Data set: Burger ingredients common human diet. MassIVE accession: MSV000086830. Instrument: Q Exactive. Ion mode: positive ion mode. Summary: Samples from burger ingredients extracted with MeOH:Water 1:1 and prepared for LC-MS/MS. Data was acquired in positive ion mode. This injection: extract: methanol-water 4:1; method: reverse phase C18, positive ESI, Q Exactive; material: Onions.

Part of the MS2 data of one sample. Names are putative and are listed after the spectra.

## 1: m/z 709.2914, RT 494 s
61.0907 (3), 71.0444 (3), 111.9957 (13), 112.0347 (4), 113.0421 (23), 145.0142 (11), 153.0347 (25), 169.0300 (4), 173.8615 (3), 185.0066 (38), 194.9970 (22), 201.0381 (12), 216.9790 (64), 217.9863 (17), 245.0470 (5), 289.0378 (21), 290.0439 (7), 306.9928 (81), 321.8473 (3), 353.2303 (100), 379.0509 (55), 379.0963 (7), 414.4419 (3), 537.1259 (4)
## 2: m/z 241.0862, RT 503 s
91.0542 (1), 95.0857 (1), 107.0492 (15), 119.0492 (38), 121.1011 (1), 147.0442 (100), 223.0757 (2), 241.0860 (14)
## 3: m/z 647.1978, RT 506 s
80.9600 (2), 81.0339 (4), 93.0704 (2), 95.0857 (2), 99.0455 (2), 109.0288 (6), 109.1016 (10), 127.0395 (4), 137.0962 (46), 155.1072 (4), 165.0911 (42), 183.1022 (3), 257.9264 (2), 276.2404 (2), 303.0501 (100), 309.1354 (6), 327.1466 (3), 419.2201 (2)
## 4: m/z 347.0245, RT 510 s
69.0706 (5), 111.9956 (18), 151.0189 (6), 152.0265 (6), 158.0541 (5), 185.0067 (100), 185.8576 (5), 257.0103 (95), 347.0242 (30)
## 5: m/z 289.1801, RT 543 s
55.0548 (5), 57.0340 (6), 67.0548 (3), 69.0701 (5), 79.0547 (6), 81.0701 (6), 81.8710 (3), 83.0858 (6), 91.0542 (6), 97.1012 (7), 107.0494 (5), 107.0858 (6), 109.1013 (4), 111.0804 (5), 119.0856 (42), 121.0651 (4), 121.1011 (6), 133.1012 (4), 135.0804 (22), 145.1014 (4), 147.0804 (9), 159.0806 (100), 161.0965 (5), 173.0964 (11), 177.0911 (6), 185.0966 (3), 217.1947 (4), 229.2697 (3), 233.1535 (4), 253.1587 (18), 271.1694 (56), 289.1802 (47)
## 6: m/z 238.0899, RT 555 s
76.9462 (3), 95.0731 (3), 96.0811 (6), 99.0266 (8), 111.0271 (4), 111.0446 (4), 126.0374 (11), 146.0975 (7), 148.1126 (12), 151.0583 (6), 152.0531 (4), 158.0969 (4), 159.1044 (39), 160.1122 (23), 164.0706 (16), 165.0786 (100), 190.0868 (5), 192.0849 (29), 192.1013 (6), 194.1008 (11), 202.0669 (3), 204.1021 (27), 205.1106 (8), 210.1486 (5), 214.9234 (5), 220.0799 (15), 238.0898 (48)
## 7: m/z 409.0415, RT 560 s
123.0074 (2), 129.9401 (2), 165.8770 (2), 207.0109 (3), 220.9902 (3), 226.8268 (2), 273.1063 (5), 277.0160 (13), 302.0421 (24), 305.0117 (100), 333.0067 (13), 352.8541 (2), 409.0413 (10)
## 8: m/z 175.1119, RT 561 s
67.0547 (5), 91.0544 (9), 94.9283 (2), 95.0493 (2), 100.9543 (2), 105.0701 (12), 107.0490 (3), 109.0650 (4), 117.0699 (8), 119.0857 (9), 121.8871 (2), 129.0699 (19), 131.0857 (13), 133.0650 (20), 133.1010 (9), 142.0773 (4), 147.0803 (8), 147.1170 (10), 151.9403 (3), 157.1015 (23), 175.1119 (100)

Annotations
1 (709.2914): Not annotated.
2 (241.0862): Ion formula C15H13O3+; adduct and structure open.
Peak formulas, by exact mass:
  241.0860: precursor
  147.0442: C9H7O2+ loss of C6H6O
  119.0492: C8H7O+
  107.0492: C7H7O+
Structure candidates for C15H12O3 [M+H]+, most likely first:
  0.09 3-(4-hydroxyphenyl)-2,3-dihydrochromen-4-one, O=C1c2ccccc2OCC1c1ccc(O)cc1
  0.03 3-(4-hydroxyphenyl)-3,4-dihydrochromen-2-one, O=C1Oc2ccccc2CC1c1ccc(O)cc1
  0.88 not listed
3 (647.1978): Ion formula C31H35O15+; adduct and structure open. Likely class: Flavonoids.
Peak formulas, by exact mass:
  303.0501: C15H11O7+
  165.0911: C10H13O2+
  155.1072: C9H15O2+
  137.0962: C9H13O+
  109.1016: C8H13+
  109.0288: C6H5O2+
  81.0339: C5H5O+
4 (347.0245): Unassigned.
5 (289.1801): Ion formula C18H25O3+; adduct and structure open.
Peak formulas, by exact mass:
  289.1802: precursor
  271.1694: C18H23O2+ loss of H2O
  253.1587: C18H21O+ loss of 2 H2O
  233.1535: C15H21O2+ loss of C3H4O
  177.0911: C11H13O2+
  173.0964: C12H13O+
  161.0965: C11H13O+
  159.0806: C11H11O+
  147.0804: C10H11O+
  135.0804: C9H11O+
  121.1011: C9H13+
  119.0856: C9H11+
  111.0804: C7H11O+
  109.1013: C8H13+
  107.0858: C8H11+
  107.0494: C7H7O+
  97.1012: C7H13+
  91.0542: C7H7+
  83.0858: C6H11+
  81.0701: C6H9+
  79.0547: C6H7+
  69.0701: C5H9+
  57.0340: C3H5O+
  55.0548: C4H7+
6 (238.0899): Ion formula C12H16NO2S+; adduct and structure open.
Peak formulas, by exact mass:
  238.0898: precursor
  220.0799: C12H14NOS+ loss of H2O
  204.1021: C12H14NO2+ loss of H2S
  194.1008: C11H16NS+ loss of CO2
  192.1013: C11H14NO2+ loss of CH2S
  192.0849: C11H14NS+ loss of CH2O2
  190.0868: C11H12NO2+ loss of CH4S
  165.0786: C9H11NO2+•
  164.0706: C9H10NO2+ loss of C3H6S
  160.1122: C11H14N+ loss of CH2O2S
  159.1044: C11H13N+•
  151.0583: C9H11S+ loss of C3H5NO2
  148.1126: C10H14N+ loss of C2H2O2S
  146.0975: C10H12N+ loss of C2H4O2S
  126.0374: C6H8NS+
  99.0266: C5H7S+
  96.0811: C6H10N+
7 (409.0415): Best formula C18H16O7S2 as [M+H]+; not identified further.
Peak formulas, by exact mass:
  409.0413: precursor
  333.0067: C15H9O7S+ loss of C3H8S
  305.0117: C14H9O6S+
  302.0421: C15H10O7+•
  277.0160: C13H9O5S+
8 (175.1119): Ion formula C12H15O+; adduct and structure open.
Peak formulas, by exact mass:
  175.1119: precursor
  157.1015: C12H13+ loss of H2O
  147.1170: C11H15+ loss of CO
  147.0803: C10H11O+ loss of C2H4
  142.0773: C11H10+•
  133.1010: C10H13+ loss of C2H2O
  133.0650: C9H9O+ loss of C3H6
  131.0857: C10H11+ loss of C2H4O
  129.0699: C10H9+ loss of C2H6O
  119.0857: C9H11+ loss of C3H4O
  117.0699: C9H9+ loss of C3H6O
  109.0650: C7H9O+ loss of C5H6
  107.0490: C7H7O+ loss of C5H8
  105.0701: C8H9+ loss of C4H6O
  95.0493: C6H7O+ loss of C6H8
  91.0544: C7H7+ loss of C5H8O
  67.0547: C5H7+
